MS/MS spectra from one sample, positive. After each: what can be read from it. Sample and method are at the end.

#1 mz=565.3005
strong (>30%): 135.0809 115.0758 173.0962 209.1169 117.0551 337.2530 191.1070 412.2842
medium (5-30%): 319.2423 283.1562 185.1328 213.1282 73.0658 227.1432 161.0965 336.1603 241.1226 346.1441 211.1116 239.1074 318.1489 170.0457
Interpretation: Ion C30H45O10+, likely [M+H]+ of C30H44O10; structure open. Likely class: Benzene and substituted derivatives. Confidence 0.96. Retention time: 8.5 min.
Peak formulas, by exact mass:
412.2842 = C23H40O6+•
337.2530 = C24H33O+
319.2423 = C24H31+
283.1562 = C15H23O5+
241.1226 = C16H17O2+
239.1074 = C16H15O2+
227.1432 = C16H19O+
213.1282 = C15H17O+
211.1116 = C15H15O+
191.1070 = C12H15O2+
185.1328 = C14H17+
173.0962 = C12H13O+
161.0965 = C11H13O+
135.0809 = C9H11O+
117.0551 = C5H9O3+
115.0758 = C6H11O2+
73.0658 = C4H9O+

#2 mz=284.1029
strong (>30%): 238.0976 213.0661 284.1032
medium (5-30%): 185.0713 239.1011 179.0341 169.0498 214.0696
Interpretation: Ion C15H14N3O3+, likely [M+H]+ of C15H13N3O3; structure open. Confidence 0.97. Retention time: 8.6 min.
Peak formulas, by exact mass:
284.1032 = C15H14N3O3+ (precursor)
238.0976 = C14H12N3O+ (loss of CH2O2)
213.0661 = C12H9N2O2+ (loss of C3H5NO)
185.0713 = C11H9N2O+ (loss of C4H5NO2)
Structure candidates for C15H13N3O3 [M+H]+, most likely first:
2-(9H-pyrido[3,4-b]indole-3-carbonylamino)propanoic acid, CC(NC(=O)c1cc2c(cn1)[nH]c1ccccc12)C(=O)O (28%)
CC(NC(=O)c1nccc2c1[nH]c1ccccc12)C(=O)O (in silico) (5%)
something else (67%)

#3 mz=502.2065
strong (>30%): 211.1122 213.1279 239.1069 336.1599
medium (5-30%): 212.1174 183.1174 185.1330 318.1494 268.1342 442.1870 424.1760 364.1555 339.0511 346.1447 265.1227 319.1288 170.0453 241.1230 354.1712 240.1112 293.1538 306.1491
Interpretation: Ion C26H32NO9+, likely [M+H]+ of C26H31NO9; structure open. Confidence 0.94. Retention time: 8.9 min.
Peak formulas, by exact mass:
442.1870 = C24H28NO7+ (loss of C2H4O2)
424.1760 = C24H26NO6+ (loss of C2H6O3)
364.1555 = C22H22NO4+ (loss of C4H10O5)
354.1712 = C21H24NO4+ (loss of C5H8O5)
336.1599 = C21H22NO3+ (loss of C5H10O6)
318.1494 = C21H20NO2+ (loss of C5H12O7)
306.1491 = C20H20NO2+ (loss of C6H12O7)
293.1538 = C20H21O2+
268.1342 = C17H18NO2+
265.1227 = C18H17O2+
241.1230 = C16H17O2+
239.1069 = C16H15O2+
213.1279 = C15H17O+
211.1122 = C15H15O+
185.1330 = C14H17+
183.1174 = C14H15+
170.0453 = C7H8NO4+

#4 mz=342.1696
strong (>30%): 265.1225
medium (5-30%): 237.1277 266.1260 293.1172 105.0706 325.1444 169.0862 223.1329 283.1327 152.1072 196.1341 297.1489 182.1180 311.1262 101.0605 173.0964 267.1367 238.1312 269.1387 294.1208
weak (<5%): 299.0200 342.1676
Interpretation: The ion is C20H24NO4+. Confidence 0.98. Retention time: 8.8 min.
Peak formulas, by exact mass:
342.1676 = C20H24NO4+ (precursor)
325.1444 = C20H21O4+ (loss of NH3)
297.1489 = C19H21O3+ (loss of CH3NO)
293.1172 = C19H17O3+ (loss of CH7NO)
283.1327 = C18H19O3+ (loss of C2H5NO)
265.1225 = C18H17O2+ (loss of C2H7NO2)
237.1277 = C17H17O+ (loss of C3H7NO3)
223.1329 = C13H19O3+ (loss of C7H5NO)
196.1341 = C11H18NO2+ (loss of C9H6O2)
182.1180 = C10H16NO2+ (loss of C10H8O2)
173.0964 = C12H13O+ (loss of C8H11NO3)
169.0862 = C9H13O3+ (loss of C11H11NO)
152.1072 = C9H14NO+ (loss of C11H10O3)
105.0706 = C8H9+
101.0605 = C5H9O2+

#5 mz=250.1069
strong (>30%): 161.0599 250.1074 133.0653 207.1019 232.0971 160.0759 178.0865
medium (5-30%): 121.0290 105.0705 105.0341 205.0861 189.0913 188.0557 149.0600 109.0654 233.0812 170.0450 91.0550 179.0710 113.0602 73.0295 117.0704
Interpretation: The ion is C13H16NO4+. Confidence 1.00. Retention time: 8.9 min.
Peak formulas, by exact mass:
250.1074 = C13H16NO4+ (precursor)
233.0812 = C13H13O4+ (loss of NH3)
232.0971 = C13H14NO3+ (loss of H2O)
207.1019 = C12H15O3+ (loss of HNCO)
205.0861 = C12H13O3+ (loss of CH3NO)
189.0913 = C12H13O2+ (loss of CH3NO2)
179.0710 = C10H11O3+ (loss of C3H5NO)
178.0865 = C10H12NO2+ (loss of C3H4O2)
170.0450 = C7H8NO4+ (loss of C6H8)
161.0599 = C10H9O2+ (loss of C3H7NO2)
160.0759 = C10H10NO+ (loss of C3H6O3)
149.0600 = C9H9O2+ (loss of C4H7NO2)
133.0653 = C9H9O+ (loss of C4H7NO3)
121.0290 = C7H5O2+ (loss of C6H11NO2)
117.0704 = C9H9+ (loss of C4H7NO4)
113.0602 = C6H9O2+ (loss of C7H7NO2)
109.0654 = C7H9O+ (loss of C6H7NO3)
105.0705 = C8H9+ (loss of C5H7NO4)
105.0341 = C7H5O+ (loss of C6H11NO3)
91.0550 = C7H7+ (loss of C6H9NO4)
73.0295 = C3H5O2+ (loss of C10H11NO2)

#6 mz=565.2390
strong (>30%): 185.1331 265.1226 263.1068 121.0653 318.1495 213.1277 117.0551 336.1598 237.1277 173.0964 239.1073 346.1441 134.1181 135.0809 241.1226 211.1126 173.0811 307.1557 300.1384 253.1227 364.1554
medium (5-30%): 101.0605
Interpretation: The ion is C27H37N2O11+. This ion alone may not settle the call. Confidence 0.91. Retention time: 8.9 min.
Peak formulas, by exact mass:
336.1598 = C21H22NO3+
307.1557 = C17H23O5+
300.1384 = C21H18NO+
265.1226 = C18H17O2+
263.1068 = C18H15O2+
253.1227 = C17H17O2+
241.1226 = C16H17O2+
239.1073 = C16H15O2+
237.1277 = C17H17O+
213.1277 = C15H17O+
211.1126 = C15H15O+
185.1331 = C14H17+
173.0964 = C12H13O+
173.0811 = C8H13O4+
135.0809 = C9H11O+
134.1181 = C6H16NO2+
121.0653 = C8H9O+
117.0551 = C5H9O3+
101.0605 = C5H9O2+

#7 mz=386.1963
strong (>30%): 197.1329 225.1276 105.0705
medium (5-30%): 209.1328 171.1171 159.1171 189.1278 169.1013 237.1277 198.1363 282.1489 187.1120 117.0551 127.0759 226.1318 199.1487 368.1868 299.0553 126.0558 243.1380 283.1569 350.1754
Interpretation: The ion is C22H28NO5+. Confidence 0.94. Retention time: 8.6 min.
Peak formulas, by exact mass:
368.1868 = C22H26NO4+ (loss of H2O)
350.1754 = C22H24NO3+ (loss of 2 H2O)
283.1569 = C18H21NO2+•
282.1489 = C18H20NO2+ (loss of C4H8O3)
243.1380 = C16H19O2+ (loss of C6H9NO3)
237.1277 = C17H17O+ (loss of C5H11NO4)
225.1276 = C16H17O+ (loss of C6H11NO4)
209.1328 = C16H17+ (loss of C6H11NO5)
199.1487 = C15H19+ (loss of C7H9NO5)
197.1329 = C15H17+ (loss of C7H11NO5)
189.1278 = C13H17O+ (loss of C9H11NO4)
187.1120 = C13H15O+ (loss of C9H13NO4)
171.1171 = C13H15+
169.1013 = C13H13+
159.1171 = C12H15+
127.0759 = C7H11O2+
126.0558 = C6H8NO2+
117.0551 = C5H9O3+
105.0705 = C8H9+

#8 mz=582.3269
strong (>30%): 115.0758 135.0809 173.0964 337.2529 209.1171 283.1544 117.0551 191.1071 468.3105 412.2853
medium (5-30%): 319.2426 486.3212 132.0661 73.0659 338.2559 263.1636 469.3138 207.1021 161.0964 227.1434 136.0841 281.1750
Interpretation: The ion is C30H48NO10+. Likely class: Benzene and substituted derivatives. Confidence 0.96. Retention time: 8.5 min.
Peak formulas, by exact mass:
412.2853 = C26H38NO3+ (loss of C4H10O7)
337.2529 = C24H33O+
319.2426 = C24H31+
283.1544 = C15H23O5+
281.1750 = C16H25O4+
227.1434 = C16H19O+
209.1171 = C12H17O3+
207.1021 = C12H15O3+
191.1071 = C12H15O2+
173.0964 = C12H13O+
161.0964 = C11H13O+
135.0809 = C9H11O+
117.0551 = C5H9O3+
115.0758 = C6H11O2+
73.0659 = C4H9O+

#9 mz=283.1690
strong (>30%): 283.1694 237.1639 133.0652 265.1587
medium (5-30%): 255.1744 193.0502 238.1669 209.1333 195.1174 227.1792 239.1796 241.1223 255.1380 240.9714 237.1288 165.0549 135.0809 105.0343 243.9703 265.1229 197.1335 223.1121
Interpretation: The ion is C19H23O2+. Confidence 1.00. Retention time: 8.8 min.
Peak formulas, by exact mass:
283.1694 = C19H23O2+ (precursor)
265.1587 = C19H21O+ (loss of H2O)
255.1744 = C18H23O+ (loss of CO)
255.1380 = C17H19O2+ (loss of C2H4)
241.1223 = C16H17O2+ (loss of C3H6)
239.1796 = C18H23+ (loss of CO2)
237.1639 = C18H21+ (loss of CH2O2)
237.1288 = C17H17O+ (loss of C2H6O)
223.1121 = C16H15O+ (loss of C3H8O)
209.1333 = C16H17+ (loss of C3H6O2)
197.1335 = C15H17+ (loss of C4H6O2)
195.1174 = C15H15+ (loss of C4H8O2)
135.0809 = C9H11O+ (loss of C10H12O)
133.0652 = C9H9O+ (loss of C10H14O)
105.0343 = C7H5O+ (loss of C12H18O)

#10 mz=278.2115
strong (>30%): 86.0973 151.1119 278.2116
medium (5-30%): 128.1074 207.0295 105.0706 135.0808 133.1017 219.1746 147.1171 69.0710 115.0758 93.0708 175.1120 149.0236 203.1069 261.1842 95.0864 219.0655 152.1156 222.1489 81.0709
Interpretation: The ion is C17H28NO2+. Confidence 0.99. Retention time: 8.7 min.
Peak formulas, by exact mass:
278.2116 = C17H28NO2+ (precursor)
222.1489 = C13H20NO2+ (loss of C4H8)
219.1746 = C15H23O+ (loss of C2H5NO)
175.1120 = C12H15O+ (loss of C5H13NO)
151.1119 = C10H15O+ (loss of C7H13NO)
147.1171 = C11H15+ (loss of C6H13NO2)
135.0808 = C9H11O+ (loss of C8H17NO)
133.1017 = C10H13+ (loss of C7H15NO2)
128.1074 = C7H14NO+ (loss of C10H14O)
115.0758 = C6H11O2+ (loss of C11H17N)
105.0706 = C8H9+ (loss of C9H19NO2)
95.0864 = C7H11+ (loss of C10H17NO2)
93.0708 = C7H9+ (loss of C10H19NO2)
86.0973 = C5H12N+ (loss of C12H16O2)
81.0709 = C6H9+ (loss of C11H19NO2)
69.0710 = C5H9+

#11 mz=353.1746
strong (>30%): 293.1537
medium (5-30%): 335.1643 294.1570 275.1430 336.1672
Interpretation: Formula only (level 4): ion C22H25O4+; adduct uncertain. Retention time: 8.5 min.
Peak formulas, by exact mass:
335.1643 = C22H23O3+ (loss of H2O)
293.1537 = C20H21O2+ (loss of C2H4O2)
275.1430 = C20H19O+ (loss of C2H6O3)

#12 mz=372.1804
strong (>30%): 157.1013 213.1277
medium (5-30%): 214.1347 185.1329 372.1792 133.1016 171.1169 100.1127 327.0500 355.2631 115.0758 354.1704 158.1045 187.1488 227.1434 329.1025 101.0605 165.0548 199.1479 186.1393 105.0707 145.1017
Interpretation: Tentative composition C21H26NO5+. Confidence 0.79. Retention time: 8.7 min.
Peak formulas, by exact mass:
372.1792 = C21H26NO5+ (precursor)
354.1704 = C21H24NO4+ (loss of H2O)
227.1434 = C16H19O+ (loss of C5H7NO4)
213.1277 = C15H17O+ (loss of C6H9NO4)
199.1479 = C15H19+ (loss of C6H7NO5)
187.1488 = C14H19+ (loss of C7H7NO5)
185.1329 = C14H17+ (loss of C7H9NO5)
171.1169 = C13H15+
165.0548 = C9H9O3+
157.1013 = C12H13+
145.1017 = C11H13+
133.1016 = C10H13+
115.0758 = C6H11O2+
105.0707 = C8H9+
101.0605 = C5H9O2+
100.1127 = C6H14N+

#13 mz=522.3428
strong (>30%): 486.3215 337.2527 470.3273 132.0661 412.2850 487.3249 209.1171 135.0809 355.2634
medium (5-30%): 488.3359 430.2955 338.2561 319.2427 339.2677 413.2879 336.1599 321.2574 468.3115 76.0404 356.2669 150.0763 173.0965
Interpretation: Ion C29H48NO7+, likely [M+H]+ of C29H47NO7; structure open. Likely class: Steroids and steroid derivatives. Confidence 0.97. Retention time: 8.6 min.
Peak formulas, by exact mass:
486.3215 = C29H44NO5+ (loss of 2 H2O)
468.3115 = C29H42NO4+ (loss of 3 H2O)
430.2955 = C26H40NO4+ (loss of C3H8O3)
412.2850 = C26H38NO3+ (loss of C3H10O4)
355.2634 = C24H35O2+ (loss of C5H13NO5)
209.1171 = C12H17O3+
173.0965 = C12H13O+
150.0763 = C5H12NO4+
135.0809 = C9H11O+
132.0661 = C5H10NO3+
76.0404 = C2H6NO2+

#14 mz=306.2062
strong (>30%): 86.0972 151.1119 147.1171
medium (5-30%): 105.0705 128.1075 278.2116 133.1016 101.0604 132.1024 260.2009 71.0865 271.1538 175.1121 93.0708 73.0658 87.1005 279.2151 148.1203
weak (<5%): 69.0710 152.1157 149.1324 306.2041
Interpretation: The ion is C18H28NO3+. Likely class: Carboxylic acids and derivatives. Confidence 1.00. Retention time: 8.7 min.
Peak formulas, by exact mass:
306.2041 = C18H28NO3+ (precursor)
278.2116 = C17H28NO2+ (loss of CO)
260.2009 = C17H26NO+ (loss of CH2O2)
175.1121 = C12H15O+ (loss of C6H13NO2)
151.1119 = C10H15O+ (loss of C8H13NO2)
149.1324 = C11H17+ (loss of C7H11NO3)
147.1171 = C11H15+ (loss of C7H13NO3)
133.1016 = C10H13+ (loss of C8H15NO3)
132.1024 = C6H14NO2+ (loss of C12H14O)
128.1075 = C7H14NO+ (loss of C11H14O2)
105.0705 = C8H9+
101.0604 = C5H9O2+
93.0708 = C7H9+
86.0972 = C5H12N+
73.0658 = C4H9O+
71.0865 = C5H11+
69.0710 = C5H9+

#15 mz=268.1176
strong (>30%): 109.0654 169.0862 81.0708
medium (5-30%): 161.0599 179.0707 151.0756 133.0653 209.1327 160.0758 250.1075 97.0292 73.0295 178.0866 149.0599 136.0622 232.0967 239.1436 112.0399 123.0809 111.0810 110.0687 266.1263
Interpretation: The ion is C13H18NO5+. Confidence 1.00. Retention time: 8.8 min.
Peak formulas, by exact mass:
250.1075 = C13H16NO4+ (loss of H2O)
232.0967 = C13H14NO3+ (loss of 2 H2O)
179.0707 = C10H11O3+ (loss of C3H7NO2)
178.0866 = C10H12NO2+ (loss of C3H6O3)
169.0862 = C9H13O3+ (loss of C4H5NO2)
161.0599 = C10H9O2+ (loss of C3H9NO3)
160.0758 = C10H10NO+ (loss of C3H8O4)
151.0756 = C9H11O2+ (loss of C4H7NO3)
149.0599 = C9H9O2+ (loss of C4H9NO3)
133.0653 = C9H9O+ (loss of C4H9NO4)
123.0809 = C8H11O+ (loss of C5H7NO4)
112.0399 = C5H6NO2+ (loss of C8H12O3)
111.0810 = C7H11O+ (loss of C6H7NO4)
109.0654 = C7H9O+ (loss of C6H9NO4)
97.0292 = C5H5O2+ (loss of C8H13NO3)
81.0708 = C6H9+ (loss of C7H9NO5)
73.0295 = C3H5O2+ (loss of C10H13NO3)

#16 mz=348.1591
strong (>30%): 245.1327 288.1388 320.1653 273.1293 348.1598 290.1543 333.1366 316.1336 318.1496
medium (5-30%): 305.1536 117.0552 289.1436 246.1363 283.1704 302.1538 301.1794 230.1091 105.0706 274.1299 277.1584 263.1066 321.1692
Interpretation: Tentative composition C22H22NO3+. Confidence 0.77. Retention time: 8.8 min.
Peak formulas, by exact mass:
348.1598 = C22H22NO3+ (precursor)
333.1366 = C21H19NO3+•
320.1653 = C21H22NO2+ (loss of CO)
318.1496 = C21H20NO2+ (loss of CH2O)
316.1336 = C21H18NO2+ (loss of CH4O)
305.1536 = C21H21O2+ (loss of HNCO)
302.1538 = C21H20NO+ (loss of CH2O2)
290.1543 = C20H20NO+ (loss of C2H2O2)
288.1388 = C20H18NO+ (loss of C2H4O2)
273.1293 = C20H17O+ (loss of C2H5NO2)
263.1066 = C18H15O2+ (loss of C4H7NO)
245.1327 = C19H17+ (loss of C3H5NO3)
230.1091 = C18H14+•
117.0552 = C5H9O3+
105.0706 = C8H9+

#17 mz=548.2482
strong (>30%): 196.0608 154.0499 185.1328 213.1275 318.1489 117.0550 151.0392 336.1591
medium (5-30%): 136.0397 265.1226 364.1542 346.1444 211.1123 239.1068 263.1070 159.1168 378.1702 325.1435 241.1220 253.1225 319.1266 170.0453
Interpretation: Ion C28H38NO10+, likely [M+H]+ of C28H37NO10; structure open. Confidence 0.92. Retention time: 8.8 min.
Peak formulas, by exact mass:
378.1702 = C20H26O7+•
364.1542 = C19H24O7+•
336.1591 = C18H24O6+•
325.1435 = C20H21O4+
319.1266 = C13H21NO8+•
265.1226 = C18H17O2+
263.1070 = C18H15O2+
253.1225 = C17H17O2+
239.1068 = C16H15O2+
213.1275 = C15H17O+
211.1123 = C15H15O+
196.0608 = C9H10NO4+
185.1328 = C14H17+
170.0453 = C7H8NO4+
159.1168 = C12H15+
154.0499 = C7H8NO3+
151.0392 = C8H7O3+
136.0397 = C7H6NO2+
117.0550 = C5H9O3+

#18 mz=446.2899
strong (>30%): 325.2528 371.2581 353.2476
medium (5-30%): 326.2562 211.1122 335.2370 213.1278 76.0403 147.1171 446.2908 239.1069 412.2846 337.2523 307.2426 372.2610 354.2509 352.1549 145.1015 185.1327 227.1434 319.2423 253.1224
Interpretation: Tentative composition C26H40NO5+. Confidence 0.72. Retention time: 8.7 min.
Peak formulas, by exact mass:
446.2908 = C26H40NO5+ (precursor)
371.2581 = C24H35O3+ (loss of C2H5NO2)
353.2476 = C24H33O2+ (loss of C2H7NO3)
335.2370 = C24H31O+ (loss of C2H9NO4)
325.2528 = C23H33O+ (loss of C3H7NO4)
319.2423 = C24H31+ (loss of C2H9NO5)
307.2426 = C23H31+ (loss of C3H9NO5)
239.1069 = C16H15O2+
227.1434 = C16H19O+
213.1278 = C15H17O+
211.1122 = C15H15O+
185.1327 = C14H17+
147.1171 = C11H15+
145.1015 = C11H13+
76.0403 = C2H6NO2+

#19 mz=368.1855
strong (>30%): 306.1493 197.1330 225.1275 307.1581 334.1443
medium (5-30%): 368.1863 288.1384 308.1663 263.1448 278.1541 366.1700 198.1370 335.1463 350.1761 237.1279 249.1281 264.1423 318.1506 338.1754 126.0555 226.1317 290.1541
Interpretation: The ion is C22H26NO4+. Confidence 0.99. Retention time: 8.8 min.
Peak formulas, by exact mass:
368.1863 = C22H26NO4+ (precursor)
350.1761 = C22H24NO3+ (loss of H2O)
338.1754 = C21H24NO3+ (loss of CH2O)
334.1443 = C21H20NO3+ (loss of CH6O)
318.1506 = C21H20NO2+ (loss of CH6O2)
308.1663 = C20H22NO2+ (loss of C2H4O2)
307.1581 = C20H21NO2+•
306.1493 = C20H20NO2+ (loss of C2H6O2)
290.1541 = C20H20NO+ (loss of C2H6O3)
288.1384 = C20H18NO+ (loss of C2H8O3)
278.1541 = C19H20NO+ (loss of C3H6O3)
263.1448 = C19H19O+ (loss of C3H7NO3)
249.1281 = C18H17O+ (loss of C4H9NO3)
237.1279 = C17H17O+ (loss of C5H9NO3)
225.1275 = C16H17O+ (loss of C6H9NO3)
197.1330 = C15H17+ (loss of C7H9NO4)
126.0555 = C6H8NO2+

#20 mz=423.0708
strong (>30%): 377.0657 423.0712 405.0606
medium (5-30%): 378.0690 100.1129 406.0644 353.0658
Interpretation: Ion C22H15O9+, likely [M+H]+ of C22H14O9; structure open. Confidence 0.92. Retention time: 8.7 min.
Peak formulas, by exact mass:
423.0712 = C22H15O9+ (precursor)
405.0606 = C22H13O8+ (loss of H2O)
377.0657 = C21H13O7+ (loss of CH2O2)
353.0658 = C19H13O7+ (loss of C3H2O2)
Structure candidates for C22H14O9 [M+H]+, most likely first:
Aurintricarboxylic acid, O=C(O)C1=CC(=C(c2ccc(O)c(C(=O)O)c2)c2ccc(O)c(C(=O)O)c2)C=CC1=O (20%)
something else (80%)

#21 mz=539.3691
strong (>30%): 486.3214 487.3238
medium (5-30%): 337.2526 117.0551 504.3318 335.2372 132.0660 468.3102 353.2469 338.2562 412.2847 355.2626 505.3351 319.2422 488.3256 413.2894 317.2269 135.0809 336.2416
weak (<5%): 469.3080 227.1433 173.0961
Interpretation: Ion C29H51N2O7+, likely [M+NH4]+ of C29H47NO7; structure open. Likely class: Steroids and steroid derivatives. Confidence 0.98. Retention time: 8.7 min.
Peak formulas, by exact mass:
504.3318 = C29H46NO6+ (loss of H2O + NH3)
486.3214 = C29H44NO5+ (loss of 2 H2O + NH3)
469.3080 = C28H41N2O4+ (loss of CH10O3)
412.2847 = C26H38NO3+ (loss of C3H13NO4)
227.1433 = C16H19O+
173.0961 = C12H13O+
135.0809 = C9H11O+
132.0660 = C5H10NO3+
117.0551 = C5H9O3+

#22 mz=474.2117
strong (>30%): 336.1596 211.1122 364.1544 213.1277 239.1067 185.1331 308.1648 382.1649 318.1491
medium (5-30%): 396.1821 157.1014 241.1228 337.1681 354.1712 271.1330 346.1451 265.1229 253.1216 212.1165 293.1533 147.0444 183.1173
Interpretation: Ion C25H32NO8+, likely [M+H]+ of C25H31NO8; structure open. Confidence 0.92. Retention time: 8.9 min.
Peak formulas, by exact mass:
396.1821 = C23H26NO5+ (loss of C2H6O3)
382.1649 = C22H24NO5+ (loss of C3H8O3)
364.1544 = C22H22NO4+ (loss of C3H10O4)
354.1712 = C21H24NO4+ (loss of C4H8O4)
346.1451 = C22H20NO3+ (loss of C3H12O5)
337.1681 = C21H23NO3+•
336.1596 = C21H22NO3+ (loss of C4H10O5)
308.1648 = C20H22NO2+ (loss of C5H10O6)
271.1330 = C17H19O3+
265.1229 = C18H17O2+
241.1228 = C16H17O2+
239.1067 = C16H15O2+
213.1277 = C15H17O+
211.1122 = C15H15O+
185.1331 = C14H17+
183.1173 = C14H15+
157.1014 = C12H13+
147.0444 = C9H7O2+

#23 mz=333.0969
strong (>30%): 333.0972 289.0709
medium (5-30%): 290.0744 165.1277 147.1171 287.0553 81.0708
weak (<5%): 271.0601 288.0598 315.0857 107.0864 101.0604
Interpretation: Ion C17H17O7+, likely [M+H]+ of C17H16O7; structure open. Confidence 0.93. Retention time: 8.6 min.
Peak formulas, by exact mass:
333.0972 = C17H17O7+ (precursor)
289.0709 = C15H13O6+ (loss of C2H4O)
287.0553 = C15H11O6+ (loss of C2H6O)
271.0601 = C15H11O5+ (loss of C2H6O2)
107.0864 = C8H11+
101.0604 = C5H9O2+
81.0708 = C6H9+

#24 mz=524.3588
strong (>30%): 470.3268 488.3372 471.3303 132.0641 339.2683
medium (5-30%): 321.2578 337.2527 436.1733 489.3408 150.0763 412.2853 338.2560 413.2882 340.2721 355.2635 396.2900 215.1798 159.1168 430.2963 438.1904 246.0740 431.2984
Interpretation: Ion C29H50NO7+, likely [M+H]+ of C29H49NO7; structure open. Likely class: Steroids and steroid derivatives. Confidence 0.91. Retention time: 8.6 min.
Peak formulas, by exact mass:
488.3372 = C29H46NO5+ (loss of 2 H2O)
470.3268 = C29H44NO4+ (loss of 3 H2O)
430.2963 = C26H40NO4+ (loss of C3H10O3)
412.2853 = C26H38NO3+ (loss of C3H12O4)
396.2900 = C26H38NO2+ (loss of C3H12O5)
338.2560 = C16H36NO6+ (loss of C13H14O)
215.1798 = C16H23+
159.1168 = C12H15+
150.0763 = C5H12NO4+
Structure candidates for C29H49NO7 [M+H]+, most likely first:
CC(CCC(=O)NCC(=O)OCC(O)CO)C1CCC2C3CCC4CC(O)CCC4(C)C3CC(O)C12C (in silico) (21%)
something else (79%)

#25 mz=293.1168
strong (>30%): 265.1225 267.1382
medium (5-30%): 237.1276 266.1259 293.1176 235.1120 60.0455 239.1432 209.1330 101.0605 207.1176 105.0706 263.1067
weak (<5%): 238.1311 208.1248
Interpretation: The ion is C19H17O3+. Possibly formed in the source. Confidence 0.93. Retention time: 8.8 min.
Peak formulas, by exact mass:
293.1176 = C19H17O3+ (precursor)
265.1225 = C18H17O2+ (loss of CO)
263.1067 = C18H15O2+ (loss of CH2O)
237.1276 = C17H17O+ (loss of C2O2)
235.1120 = C17H15O+ (loss of C2H2O2)
209.1330 = C16H17+ (loss of C3O3)
207.1176 = C16H15+ (loss of C3H2O3)
105.0706 = C8H9+ (loss of C11H8O3)
101.0605 = C5H9O2+ (loss of C14H8O)

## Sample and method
Organism: Fusarium fujikuroi
Acquired on: Q Exactive
Treatment: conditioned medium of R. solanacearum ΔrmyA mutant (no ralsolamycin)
Medium: low-nitrogen ICI medium (6 mM NH4NO3)
Material: culture extract
Study: Fusarium
